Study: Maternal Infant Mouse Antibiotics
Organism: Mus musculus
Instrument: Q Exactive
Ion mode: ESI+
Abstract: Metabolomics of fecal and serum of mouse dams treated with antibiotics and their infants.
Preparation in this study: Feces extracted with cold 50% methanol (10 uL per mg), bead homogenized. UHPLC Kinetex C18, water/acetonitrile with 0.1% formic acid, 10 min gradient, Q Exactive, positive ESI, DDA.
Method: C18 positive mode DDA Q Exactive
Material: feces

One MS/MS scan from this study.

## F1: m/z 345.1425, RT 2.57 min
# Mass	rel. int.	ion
72.0812	11	C4H10N+
86.0967	28	C5H12N+
126.0222	20
149.0600	10	C9H9O2+
164.0789	10
185.1652	16
204.0635	31	C9H11NNaO3+
216.1751	22
247.1332	10	C15H19O3+ loss of CH3N2NaO2
345.1428	100	C16H22N2NaO5+ precursor
Assignment: The ion is C16H22N2NaO5+. This ion alone may not settle the call. (p = 0.97)
